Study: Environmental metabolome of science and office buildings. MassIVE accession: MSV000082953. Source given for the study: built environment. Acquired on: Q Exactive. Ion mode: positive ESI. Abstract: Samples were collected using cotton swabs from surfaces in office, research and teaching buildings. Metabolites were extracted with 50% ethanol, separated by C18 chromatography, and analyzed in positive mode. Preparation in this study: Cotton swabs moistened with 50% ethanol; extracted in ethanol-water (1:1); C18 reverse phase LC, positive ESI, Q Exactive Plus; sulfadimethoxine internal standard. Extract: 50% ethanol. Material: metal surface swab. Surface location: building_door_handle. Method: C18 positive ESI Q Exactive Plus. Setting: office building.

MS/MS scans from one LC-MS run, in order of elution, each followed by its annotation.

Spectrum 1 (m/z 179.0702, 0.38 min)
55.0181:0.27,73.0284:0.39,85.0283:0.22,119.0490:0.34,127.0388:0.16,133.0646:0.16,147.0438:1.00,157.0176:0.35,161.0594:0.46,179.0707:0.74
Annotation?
Formula only (level 4): ion C10H11O3+; adduct uncertain.
Assigned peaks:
- 55.0181 C3H3O+
- 73.0284 C3H5O2+
- 85.0283 C4H5O2+ loss of C6H6O
- 119.0490 C8H7O+ loss of C2H4O2
- 127.0388 C6H7O3+ loss of C4H4
- 133.0646 C9H9O+ loss of CH2O2
- 147.0438 C9H7O2+ loss of CH4O
- 161.0594 C10H9O2+ loss of H2O
- 179.0707 precursor

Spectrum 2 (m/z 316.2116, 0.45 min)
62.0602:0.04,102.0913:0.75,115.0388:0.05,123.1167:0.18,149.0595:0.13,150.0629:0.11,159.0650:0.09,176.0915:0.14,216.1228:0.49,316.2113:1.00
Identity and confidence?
Ion C16H30NO5+, likely [M+H]+ of C16H29NO5; structure open.
Structure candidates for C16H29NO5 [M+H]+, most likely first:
- COC(=O)CCC(=O)OCCN1C(C)(C)CC(O)CC1(C)C: 0.49
- C=C(CC(=O)OC)OOCCN1C(C)(C)CC(O)CC1(C)C: 0.06
- COC(=O)CCC(=O)OCCN1C(C)(C)CCC(O)C1(C)C: 0.03
- not listed: 0.42
Assigned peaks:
- 62.0602 C2H8NO+
- 102.0913 C5H12NO+
- 115.0388 C5H7O3+
- 123.1167 C9H15+
- 149.0595 C9H9O2+
- 159.0650 C7H11O4+
- 176.0915 C7H14NO4+
- 216.1228 C10H18NO4+
- 316.2113 precursor

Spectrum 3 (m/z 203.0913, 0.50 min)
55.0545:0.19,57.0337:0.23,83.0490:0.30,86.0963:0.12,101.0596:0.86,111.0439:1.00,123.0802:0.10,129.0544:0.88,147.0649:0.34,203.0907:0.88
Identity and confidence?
Level 4: C9H15O5+.
Assigned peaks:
- 55.0545 C4H7+
- 57.0337 C3H5O+
- 83.0490 C5H7O+
- 101.0596 C5H9O2+
- 111.0439 C6H7O2+ loss of C3H8O3
- 123.0802 C8H11O+ loss of CH4O4
- 129.0544 C6H9O3+ loss of C3H6O2
- 147.0649 C6H11O4+ loss of C3H4O
- 203.0907 precursor

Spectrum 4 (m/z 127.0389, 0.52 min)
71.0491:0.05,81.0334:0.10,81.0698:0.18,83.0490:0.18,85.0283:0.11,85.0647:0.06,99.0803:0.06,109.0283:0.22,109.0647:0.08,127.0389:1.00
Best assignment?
Composition C6H7O3+; not identified further.
Assigned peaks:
- 71.0491 C4H7O+ loss of C2O2
- 81.0334 C5H5O+ loss of CH2O2
- 83.0490 C5H7O+ loss of CO2
- 85.0283 C4H5O2+ loss of C2H2O
- 109.0283 C6H5O2+ loss of H2O
- 127.0389 precursor

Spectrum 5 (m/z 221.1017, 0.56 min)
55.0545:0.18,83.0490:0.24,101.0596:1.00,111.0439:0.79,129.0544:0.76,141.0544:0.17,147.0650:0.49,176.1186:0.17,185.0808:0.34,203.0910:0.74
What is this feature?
Composition C9H17O6+; not identified further.
Assigned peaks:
- 55.0545 C4H7+
- 83.0490 C5H7O+
- 101.0596 C5H9O2+
- 111.0439 C6H7O2+
- 129.0544 C6H9O3+ loss of C3H8O3
- 141.0544 C7H9O3+ loss of C2H8O3
- 147.0650 C6H11O4+ loss of C3H6O2
- 185.0808 C9H13O4+ loss of 2 H2O
- 203.0910 C9H15O5+ loss of H2O

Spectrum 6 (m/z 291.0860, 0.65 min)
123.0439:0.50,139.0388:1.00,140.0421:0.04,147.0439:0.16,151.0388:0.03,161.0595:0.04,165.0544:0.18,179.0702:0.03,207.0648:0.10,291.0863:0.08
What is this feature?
epicatechin, C15H14O6, [M+H]+, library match (level 2). SMILES Oc1cc(O)c2c(c1)OC(c1ccc(O)c(O)c1)C(O)C2 The spectrum does not separate it from 3`,4,4`,5,7-Pentahydroxyflavan (Oc1cc(O)c2c(c1)OC(c1ccc(O)c(O)c1)CC2O).
Assigned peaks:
- 123.0439 C7H7O2+
- 139.0388 C7H7O3+
- 147.0439 C9H7O2+
- 151.0388 C8H7O3+
- 161.0595 C10H9O2+
- 165.0544 C9H9O3+
- 179.0702 C10H11O3+
- 207.0648 C11H11O4+ loss of C4H4O2
- 291.0863 precursor

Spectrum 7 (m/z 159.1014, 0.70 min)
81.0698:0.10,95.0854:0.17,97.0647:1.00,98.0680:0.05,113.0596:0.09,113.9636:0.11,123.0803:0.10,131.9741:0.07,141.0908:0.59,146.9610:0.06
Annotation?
Ion C8H15O3+, likely [M+H]+ of C8H14O3; structure open.
Assigned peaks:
- 81.0698 C6H9+ loss of C2H6O3
- 95.0854 C7H11+ loss of CH2O2 + H2O
- 97.0647 C6H9O+ loss of C2H6O2
- 113.0596 C6H9O2+ loss of C2H6O
- 123.0803 C8H11O+ loss of 2 H2O
- 141.0908 C8H13O2+ loss of H2O

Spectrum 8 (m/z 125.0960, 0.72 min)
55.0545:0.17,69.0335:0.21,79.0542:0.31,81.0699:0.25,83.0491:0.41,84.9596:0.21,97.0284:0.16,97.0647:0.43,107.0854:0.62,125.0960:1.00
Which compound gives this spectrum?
Composition C8H13O+; not identified further.
Assigned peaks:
- 55.0545 C4H7+ loss of C4H6O
- 69.0335 C4H5O+ loss of C4H8
- 79.0542 C6H7+ loss of C2H6O
- 81.0699 C6H9+ loss of C2H4O
- 83.0491 C5H7O+ loss of C3H6
- 97.0647 C6H9O+ loss of C2H4
- 107.0854 C8H11+ loss of H2O
- 125.0960 precursor

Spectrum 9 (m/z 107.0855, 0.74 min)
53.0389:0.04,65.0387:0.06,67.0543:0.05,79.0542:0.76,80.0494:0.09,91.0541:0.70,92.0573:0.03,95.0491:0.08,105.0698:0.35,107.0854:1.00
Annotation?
Composition C8H11+; not identified further. May be an in-source fragment.
Assigned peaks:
- 53.0389 C4H5+ loss of C4H6
- 65.0387 C5H5+ loss of C3H6
- 67.0543 C5H7+ loss of C3H4
- 79.0542 C6H7+ loss of C2H4
- 91.0541 C7H7+ loss of CH4
- 107.0854 precursor

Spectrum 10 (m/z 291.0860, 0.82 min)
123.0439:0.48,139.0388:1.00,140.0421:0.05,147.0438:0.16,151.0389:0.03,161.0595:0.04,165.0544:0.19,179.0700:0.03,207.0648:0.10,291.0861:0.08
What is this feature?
Level 2: epicatechin | C15H14O6 | [M+H]+ | Oc1cc(O)c2c(c1)OC(c1ccc(O)c(O)c1)C(O)C2 Could also be 3`,4,4`,5,7-Pentahydroxyflavan (Oc1cc(O)c2c(c1)OC(c1ccc(O)c(O)c1)CC2O).
Assigned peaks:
- 123.0439 C7H7O2+
- 139.0388 C7H7O3+
- 147.0438 C9H7O2+
- 151.0389 C8H7O3+
- 161.0595 C10H9O2+
- 165.0544 C9H9O3+
- 179.0700 C10H11O3+
- 207.0648 C11H11O4+ loss of C4H4O2
- 291.0861 precursor

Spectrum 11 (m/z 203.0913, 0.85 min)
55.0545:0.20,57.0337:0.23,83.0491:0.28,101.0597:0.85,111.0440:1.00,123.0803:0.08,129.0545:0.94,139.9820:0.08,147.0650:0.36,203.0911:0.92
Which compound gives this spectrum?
Ion C9H15O5+, likely [M+H]+ of C9H14O5; structure open.
Structure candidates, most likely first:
- 6-(2,3-dihydroxypropoxy)-6-oxohexanoic acid, O=C(O)CCCCC(=O)OCC(O)CO as [M+H-H2O]+: 0.09
- 6-(oxiran-2-ylmethoxy)-6-oxohexanoic acid, O=C(O)CCCCC(=O)OCC1CO1 as [M+H]+: 0.03
- O=C1CCCCC(=O)OCC(O)CO1 as [M+H]+ (in silico): 0.03
- not listed: 0.85
Assigned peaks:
- 55.0545 C4H7+
- 57.0337 C3H5O+
- 83.0491 C5H7O+
- 101.0597 C5H9O2+
- 111.0440 C6H7O2+ loss of C3H8O3
- 123.0803 C8H11O+ loss of CH4O4
- 129.0545 C6H9O3+ loss of C3H6O2
- 147.0650 C6H11O4+ loss of C3H4O
- 203.0911 precursor

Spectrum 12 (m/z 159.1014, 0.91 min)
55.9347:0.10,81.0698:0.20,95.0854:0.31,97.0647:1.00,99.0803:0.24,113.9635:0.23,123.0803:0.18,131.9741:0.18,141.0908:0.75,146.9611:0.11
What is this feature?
Ion C8H15O3+, likely [M+H]+ of C8H14O3; structure open.
Assigned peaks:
- 81.0698 C6H9+ loss of C2H6O3
- 95.0854 C7H11+ loss of CH2O2 + H2O
- 97.0647 C6H9O+ loss of C2H6O2
- 99.0803 C6H11O+ loss of C2H4O2
- 123.0803 C8H11O+ loss of 2 H2O
- 141.0908 C8H13O2+ loss of H2O

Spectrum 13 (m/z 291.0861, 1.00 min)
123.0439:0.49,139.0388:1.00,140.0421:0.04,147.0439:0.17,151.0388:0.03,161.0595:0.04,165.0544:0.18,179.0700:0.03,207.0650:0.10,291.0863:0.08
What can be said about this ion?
Putatively epicatechin (C15H14O6, [M+H]+): Oc1cc(O)c2c(c1)OC(c1ccc(O)c(O)c1)C(O)C2 The isomer 3`,4,4`,5,7-Pentahydroxyflavan (Oc1cc(O)c2c(c1)OC(c1ccc(O)c(O)c1)CC2O) fits about as well.
Assigned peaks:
- 123.0439 C7H7O2+
- 139.0388 C7H7O3+
- 147.0439 C9H7O2+
- 151.0388 C8H7O3+
- 161.0595 C10H9O2+
- 165.0544 C9H9O3+
- 179.0700 C10H11O3+
- 207.0650 C11H11O4+ loss of C4H4O2
- 291.0863 precursor

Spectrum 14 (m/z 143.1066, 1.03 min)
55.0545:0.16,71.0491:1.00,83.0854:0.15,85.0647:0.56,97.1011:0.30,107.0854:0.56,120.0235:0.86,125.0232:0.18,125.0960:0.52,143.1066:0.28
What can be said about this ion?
Composition C8H15O2+; not identified further.
Assigned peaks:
- 55.0545 C4H7+ loss of C4H8O2
- 71.0491 C4H7O+ loss of C4H8O
- 83.0854 C6H11+ loss of C2H4O2
- 85.0647 C5H9O+ loss of C3H6O
- 97.1011 C7H13+ loss of CH2O2
- 107.0854 C8H11+ loss of 2 H2O
- 125.0960 C8H13O+ loss of H2O
- 143.1066 precursor

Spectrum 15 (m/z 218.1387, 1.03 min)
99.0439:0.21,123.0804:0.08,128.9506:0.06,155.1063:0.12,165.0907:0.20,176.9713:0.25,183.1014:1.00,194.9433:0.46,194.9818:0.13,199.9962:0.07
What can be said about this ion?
Ion C10H20NO4+, likely [M+NH4]+ of C10H16O4; structure open.
Assigned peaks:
- 99.0439 C5H7O2+
- 123.0804 C8H11O+ loss of C2H9NO3
- 155.1063 C9H15O2+ loss of CH5NO2
- 165.0907 C10H13O2+ loss of 2 H2O + NH3
- 183.1014 C10H15O3+ loss of H2O + NH3

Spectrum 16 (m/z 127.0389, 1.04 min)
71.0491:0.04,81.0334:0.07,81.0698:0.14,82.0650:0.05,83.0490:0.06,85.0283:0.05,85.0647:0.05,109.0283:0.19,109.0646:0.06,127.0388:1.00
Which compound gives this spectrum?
Composition C6H7O3+; not identified further.
Assigned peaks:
- 71.0491 C4H7O+ loss of C2O2
- 81.0334 C5H5O+ loss of CH2O2
- 83.0490 C5H7O+ loss of CO2
- 85.0283 C4H5O2+ loss of C2H2O
- 109.0283 C6H5O2+ loss of H2O
- 127.0388 precursor

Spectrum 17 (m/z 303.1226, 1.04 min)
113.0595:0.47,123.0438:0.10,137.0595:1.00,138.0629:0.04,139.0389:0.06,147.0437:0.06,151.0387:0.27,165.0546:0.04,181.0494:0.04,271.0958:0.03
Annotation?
Ion C17H19O5+, likely [M+H]+ of C17H18O5; structure open.
Assigned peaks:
- 113.0595 C6H9O2+
- 123.0438 C7H7O2+
- 137.0595 C8H9O2+
- 139.0389 C7H7O3+
- 147.0437 C9H7O2+
- 151.0387 C8H7O3+
- 165.0546 C9H9O3+

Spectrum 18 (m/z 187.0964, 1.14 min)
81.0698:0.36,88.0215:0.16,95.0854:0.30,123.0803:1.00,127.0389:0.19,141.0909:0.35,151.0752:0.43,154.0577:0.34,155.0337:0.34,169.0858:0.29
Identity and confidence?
Composition C9H15O4+; not identified further.
Assigned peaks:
- 81.0698 C6H9+
- 95.0854 C7H11+ loss of C2H4O4
- 123.0803 C8H11O+ loss of CH2O2 + H2O
- 127.0389 C6H7O3+ loss of C3H8O
- 141.0909 C8H13O2+ loss of CH2O2
- 151.0752 C9H11O2+ loss of 2 H2O
- 169.0858 C9H13O3+ loss of H2O

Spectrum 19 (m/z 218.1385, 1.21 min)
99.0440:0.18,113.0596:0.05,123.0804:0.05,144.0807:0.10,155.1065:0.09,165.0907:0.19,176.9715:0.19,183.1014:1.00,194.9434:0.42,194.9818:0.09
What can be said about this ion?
Ion C10H20NO4+, likely [M+NH4]+ of C10H16O4; structure open.
Assigned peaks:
- 99.0440 C5H7O2+
- 113.0596 C6H9O2+
- 123.0804 C8H11O+ loss of C2H9NO3
- 155.1065 C9H15O2+ loss of CH5NO2
- 165.0907 C10H13O2+ loss of 2 H2O + NH3
- 183.1014 C10H15O3+ loss of H2O + NH3

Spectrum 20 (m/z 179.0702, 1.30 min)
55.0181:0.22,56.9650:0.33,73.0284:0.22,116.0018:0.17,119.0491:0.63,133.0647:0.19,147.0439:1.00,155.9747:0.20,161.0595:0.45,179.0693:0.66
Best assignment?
Ion C10H11O3+, likely [M+H]+ of C10H10O3; structure open.
Structure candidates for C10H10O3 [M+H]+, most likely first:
- Coniferyl aldehyde, COc1cc(C=CC=O)ccc1O: 0.22
- 3-(3-hydroxy-4-methoxyphenyl)prop-2-enal, COc1ccc(C=CC=O)cc1O: 0.06
- Methyl 4-hydroxycinnamate, COC(=O)C=Cc1ccc(O)cc1: 0.03
- not listed: 0.69
Assigned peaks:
- 55.0181 C3H3O+
- 73.0284 C3H5O2+
- 119.0491 C8H7O+ loss of C2H4O2
- 133.0647 C9H9O+ loss of CH2O2
- 147.0439 C9H7O2+ loss of CH4O
- 161.0595 C10H9O2+ loss of H2O
- 179.0693 precursor

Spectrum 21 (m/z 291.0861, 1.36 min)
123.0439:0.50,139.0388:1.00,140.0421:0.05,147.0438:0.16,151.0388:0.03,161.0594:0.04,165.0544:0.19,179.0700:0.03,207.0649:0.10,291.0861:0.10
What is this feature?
[M+H]+ of epicatechin (C15H14O6); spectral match. Oc1cc(O)c2c(c1)OC(c1ccc(O)c(O)c1)C(O)C2 Alternative with the same formula: 3`,4,4`,5,7-Pentahydroxyflavan (Oc1cc(O)c2c(c1)OC(c1ccc(O)c(O)c1)CC2O).
Assigned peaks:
- 123.0439 C7H7O2+
- 139.0388 C7H7O3+
- 147.0438 C9H7O2+
- 151.0388 C8H7O3+
- 161.0594 C10H9O2+
- 165.0544 C9H9O3+
- 179.0700 C10H11O3+
- 207.0649 C11H11O4+ loss of C4H4O2
- 291.0861 precursor

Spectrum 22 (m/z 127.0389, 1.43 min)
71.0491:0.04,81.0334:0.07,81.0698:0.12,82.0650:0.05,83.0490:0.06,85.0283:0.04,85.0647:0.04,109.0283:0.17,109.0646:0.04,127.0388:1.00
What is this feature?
Composition C6H7O3+; not identified further.
Assigned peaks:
- 71.0491 C4H7O+ loss of C2O2
- 81.0334 C5H5O+ loss of CH2O2
- 83.0490 C5H7O+ loss of CO2
- 85.0283 C4H5O2+ loss of C2H2O
- 109.0283 C6H5O2+ loss of H2O
- 127.0388 precursor

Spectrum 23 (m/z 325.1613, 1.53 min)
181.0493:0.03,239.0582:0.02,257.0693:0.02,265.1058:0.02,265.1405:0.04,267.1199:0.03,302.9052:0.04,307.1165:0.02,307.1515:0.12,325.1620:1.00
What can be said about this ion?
Ion C15H26NaO6+, likely [M+Na]+ of C15H26O6; structure open.
Assigned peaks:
- 265.1405 C13H22NaO4+ loss of C2H4O2
- 267.1199 C12H20NaO5+ loss of C3H6O
- 307.1515 C15H24NaO5+ loss of H2O
- 325.1620 precursor

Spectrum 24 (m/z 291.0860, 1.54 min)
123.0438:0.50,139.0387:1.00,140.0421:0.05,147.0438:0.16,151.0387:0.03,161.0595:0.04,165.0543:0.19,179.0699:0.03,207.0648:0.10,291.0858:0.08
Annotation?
Neutral formula C15H14O6 ([M+H]+); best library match epicatechin, SMILES Oc1cc(O)c2c(c1)OC(c1ccc(O)c(O)c1)C(O)C2. Ambiguous: 3`,4,4`,5,7-Pentahydroxyflavan (Oc1cc(O)c2c(c1)OC(c1ccc(O)c(O)c1)CC2O) fits too.
Assigned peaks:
- 123.0438 C7H7O2+
- 139.0387 C7H7O3+
- 147.0438 C9H7O2+
- 151.0387 C8H7O3+
- 161.0595 C10H9O2+
- 165.0543 C9H9O3+
- 179.0699 C10H11O3+
- 207.0648 C11H11O4+ loss of C4H4O2
- 291.0858 precursor

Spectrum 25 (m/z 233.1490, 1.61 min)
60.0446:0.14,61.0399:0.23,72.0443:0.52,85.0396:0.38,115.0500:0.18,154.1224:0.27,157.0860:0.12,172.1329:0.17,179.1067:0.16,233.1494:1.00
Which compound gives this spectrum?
Composition C10H21N2O4+; not identified further.
Assigned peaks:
- 60.0446 C2H6NO+
- 72.0443 C3H6NO+
- 85.0396 C3H5N2O+
- 115.0500 C4H7N2O2+
- 154.1224 C9H16NO+ loss of CH5NO3
- 157.0860 C8H13O3+ loss of C2H8N2O
- 172.1329 C9H18NO2+ loss of CH3NO2
- 233.1494 precursor

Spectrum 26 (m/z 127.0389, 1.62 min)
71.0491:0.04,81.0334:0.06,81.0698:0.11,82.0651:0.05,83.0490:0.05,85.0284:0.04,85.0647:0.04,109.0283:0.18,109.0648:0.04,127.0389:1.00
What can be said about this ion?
Composition C6H7O3+; not identified further.
Assigned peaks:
- 71.0491 C4H7O+ loss of C2O2
- 81.0334 C5H5O+ loss of CH2O2
- 83.0490 C5H7O+ loss of CO2
- 85.0284 C4H5O2+ loss of C2H2O
- 109.0283 C6H5O2+ loss of H2O
- 127.0389 precursor

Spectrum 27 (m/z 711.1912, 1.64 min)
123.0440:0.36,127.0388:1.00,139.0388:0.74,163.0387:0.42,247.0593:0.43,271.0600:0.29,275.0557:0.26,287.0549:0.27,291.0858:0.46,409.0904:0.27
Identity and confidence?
Ion C35H35O16+, likely [M+H]+ of C35H34O16; structure open. Class: Flavonoids.
Structure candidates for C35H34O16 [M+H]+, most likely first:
- Oc1cc(O)c2c(c1)OC(c1ccc(O)c(O)c1)C(OC1OCC(O)C(O)C1O)C2c1c(O)cc(O)c2c1OC(c1ccc(O)c(O)c1)C(O)C2 (in silico): 0.16
- Oc1cc(O)c2c(c1)OC(c1ccc(O)c(O)c1)C(O)C2c1c(OC2OCC(O)C(O)C2O)cc(O)c2c1OC(c1ccc(O)c(O)c1)C(O)C2: 0.06
- not listed: 0.78
Assigned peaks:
- 123.0440 C7H7O2+
- 127.0388 C6H7O3+
- 139.0388 C7H7O3+
- 163.0387 C9H7O3+
- 247.0593 C13H11O5+
- 271.0600 C15H11O5+
- 275.0557 C14H11O6+
- 287.0549 C15H11O6+
- 291.0858 C15H15O6+
- 409.0904 C22H17O8+

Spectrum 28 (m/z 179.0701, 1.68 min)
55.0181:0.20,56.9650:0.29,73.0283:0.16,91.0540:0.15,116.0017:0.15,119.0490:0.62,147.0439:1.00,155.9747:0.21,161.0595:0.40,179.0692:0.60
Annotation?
Ion C10H11O3+, likely [M+H]+ of C10H10O3; structure open.
Structure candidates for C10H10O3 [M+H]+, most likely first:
- Coniferyl aldehyde, COc1cc(C=CC=O)ccc1O: 0.22
- 3-(3-hydroxy-4-methoxyphenyl)prop-2-enal, COc1ccc(C=CC=O)cc1O: 0.06
- Methyl 4-hydroxycinnamate, COC(=O)C=Cc1ccc(O)cc1: 0.03
- not listed: 0.69
Assigned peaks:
- 55.0181 C3H3O+
- 73.0283 C3H5O2+
- 91.0540 C7H7+ loss of C3H4O3
- 119.0490 C8H7O+ loss of C2H4O2
- 147.0439 C9H7O2+ loss of CH4O
- 161.0595 C10H9O2+ loss of H2O
- 179.0692 precursor

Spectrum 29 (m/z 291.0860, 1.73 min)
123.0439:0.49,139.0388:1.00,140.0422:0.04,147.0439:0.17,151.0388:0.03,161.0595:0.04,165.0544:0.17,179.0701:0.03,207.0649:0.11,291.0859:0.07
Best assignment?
[M+H]+ of epicatechin (C15H14O6); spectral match. Oc1cc(O)c2c(c1)OC(c1ccc(O)c(O)c1)C(O)C2 The isomer 3`,4,4`,5,7-Pentahydroxyflavan (Oc1cc(O)c2c(c1)OC(c1ccc(O)c(O)c1)CC2O) fits about as well.
Assigned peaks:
- 123.0439 C7H7O2+
- 139.0388 C7H7O3+
- 147.0439 C9H7O2+
- 151.0388 C8H7O3+
- 161.0595 C10H9O2+
- 165.0544 C9H9O3+
- 179.0701 C10H11O3+
- 207.0649 C11H11O4+ loss of C4H4O2
- 291.0859 precursor

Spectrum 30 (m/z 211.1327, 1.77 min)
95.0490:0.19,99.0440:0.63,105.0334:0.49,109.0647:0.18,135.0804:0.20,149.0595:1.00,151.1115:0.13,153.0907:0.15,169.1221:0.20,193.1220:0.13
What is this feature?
Composition C12H19O3+; not identified further.
Assigned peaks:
- 95.0490 C6H7O+
- 99.0440 C5H7O2+
- 105.0334 C7H5O+
- 109.0647 C7H9O+
- 135.0804 C9H11O+ loss of C3H8O2
- 149.0595 C9H9O2+ loss of C3H10O
- 151.1115 C10H15O+ loss of C2H4O2
- 153.0907 C9H13O2+ loss of C3H6O
- 169.1221 C10H17O2+ loss of C2H2O
- 193.1220 C12H17O2+ loss of H2O

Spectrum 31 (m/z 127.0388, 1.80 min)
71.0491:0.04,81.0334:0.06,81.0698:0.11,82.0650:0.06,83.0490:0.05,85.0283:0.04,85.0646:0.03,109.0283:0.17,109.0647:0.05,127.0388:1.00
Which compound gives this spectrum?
Composition C6H7O3+; not identified further.
Assigned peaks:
- 71.0491 C4H7O+ loss of C2O2
- 81.0334 C5H5O+ loss of CH2O2
- 83.0490 C5H7O+ loss of CO2
- 85.0283 C4H5O2+ loss of C2H2O
- 109.0283 C6H5O2+ loss of H2O
- 127.0388 precursor

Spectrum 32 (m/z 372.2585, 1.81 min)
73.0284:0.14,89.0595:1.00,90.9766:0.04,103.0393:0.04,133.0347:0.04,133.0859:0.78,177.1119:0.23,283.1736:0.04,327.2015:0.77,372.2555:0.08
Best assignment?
Ion C16H38NO8+, likely [M+NH4]+ of C16H34O8; structure open.
Structure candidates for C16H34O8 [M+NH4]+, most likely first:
- CCOCCOCCOCCOCCOCCOCCOCCO: 0.20
- not listed: 0.80
Assigned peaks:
- 73.0284 C3H5O2+
- 89.0595 C4H9O2+
- 103.0393 C4H7O3+
- 133.0859 C6H13O3+
- 177.1119 C8H17O4+
- 327.2015 C14H31O8+ loss of C2H7N
- 372.2555 precursor

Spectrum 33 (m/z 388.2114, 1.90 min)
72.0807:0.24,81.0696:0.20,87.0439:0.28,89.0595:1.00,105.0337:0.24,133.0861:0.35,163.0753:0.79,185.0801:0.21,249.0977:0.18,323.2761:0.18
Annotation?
Tentative composition C22H30NO5+.
Assigned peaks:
- 81.0696 C6H9+
- 87.0439 C4H7O2+
- 105.0337 C7H5O+
- 163.0753 C10H11O2+
- 185.0801 C9H13O4+

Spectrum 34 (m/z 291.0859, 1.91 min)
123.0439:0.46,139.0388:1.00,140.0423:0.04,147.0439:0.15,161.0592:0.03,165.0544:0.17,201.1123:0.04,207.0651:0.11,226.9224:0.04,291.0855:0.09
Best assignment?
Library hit: epicatechin; C15H14O6; [M+H]+; Oc1cc(O)c2c(c1)OC(c1ccc(O)c(O)c1)C(O)C2. The spectrum does not separate it from 3`,4,4`,5,7-Pentahydroxyflavan (Oc1cc(O)c2c(c1)OC(c1ccc(O)c(O)c1)CC2O).
Assigned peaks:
- 123.0439 C7H7O2+
- 139.0388 C7H7O3+
- 147.0439 C9H7O2+
- 161.0592 C10H9O2+
- 165.0544 C9H9O3+
- 207.0651 C11H11O4+ loss of C4H4O2
- 291.0855 precursor

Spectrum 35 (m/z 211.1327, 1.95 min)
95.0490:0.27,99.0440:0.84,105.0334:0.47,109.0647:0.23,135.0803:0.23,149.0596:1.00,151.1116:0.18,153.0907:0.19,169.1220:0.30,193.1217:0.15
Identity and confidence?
Composition C12H19O3+; not identified further.
Assigned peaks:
- 95.0490 C6H7O+
- 99.0440 C5H7O2+
- 105.0334 C7H5O+
- 109.0647 C7H9O+
- 135.0803 C9H11O+ loss of C3H8O2
- 149.0596 C9H9O2+ loss of C3H10O
- 151.1116 C10H15O+ loss of C2H4O2
- 153.0907 C9H13O2+ loss of C3H6O
- 169.1220 C10H17O2+ loss of C2H2O
- 193.1217 C12H17O2+ loss of H2O

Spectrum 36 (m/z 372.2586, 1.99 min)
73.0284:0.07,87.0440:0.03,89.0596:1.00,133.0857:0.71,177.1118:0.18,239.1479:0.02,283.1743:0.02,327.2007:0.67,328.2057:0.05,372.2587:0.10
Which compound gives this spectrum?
Ion C16H38NO8+, likely [M+NH4]+ of C16H34O8; structure open.
Structure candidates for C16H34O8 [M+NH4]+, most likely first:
- CCOCCOCCOCCOCCOCCOCCOCCO: 0.20
- not listed: 0.80
Assigned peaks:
- 73.0284 C3H5O2+
- 89.0596 C4H9O2+
- 133.0857 C6H13O3+
- 177.1118 C8H17O4+
- 327.2007 C14H31O8+ loss of C2H7N
- 372.2587 precursor

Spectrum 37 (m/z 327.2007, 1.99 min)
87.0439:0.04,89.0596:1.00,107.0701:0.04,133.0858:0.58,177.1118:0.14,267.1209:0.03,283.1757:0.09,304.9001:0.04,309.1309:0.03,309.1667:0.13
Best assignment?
Best structure, with high confidence: heptaethylene glycol, OCCOCCOCCOCCOCCOCCOCCO (C14H30O8, [M+H]+).
Structure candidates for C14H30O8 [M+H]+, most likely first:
- heptaethylene glycol, OCCOCCOCCOCCOCCOCCOCCO: 0.97
- not listed: 0.03
Assigned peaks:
- 87.0439 C4H7O2+
- 89.0596 C4H9O2+ from *CCOCCO
- 107.0701 C4H11O3+ from *OCCOCCO
- 133.0858 C6H13O3+ from *CCOCCOCCO
- 177.1118 C8H17O4+ from *CCOCCOCCOCCO
- 283.1757 C12H27O7+ loss of C2H4O

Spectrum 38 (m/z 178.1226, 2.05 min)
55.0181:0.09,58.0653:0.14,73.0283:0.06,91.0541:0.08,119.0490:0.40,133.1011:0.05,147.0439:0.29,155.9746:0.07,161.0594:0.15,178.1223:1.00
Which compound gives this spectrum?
Composition C11H16NO+; not identified further.
Structure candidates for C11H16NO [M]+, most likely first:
- trimethyl(phenacyl)azanium, C[N+](C)(C)CC(=O)c1ccccc1: 0.33
- not listed: 0.67
Assigned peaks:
- 55.0181 C3H3O+
- 58.0653 C3H8N+
- 91.0541 C7H7+ loss of C4H9NO
- 119.0490 C8H7O+ loss of C3H9N
- 133.1011 C10H13+ loss of CH3NO
- 178.1223 precursor
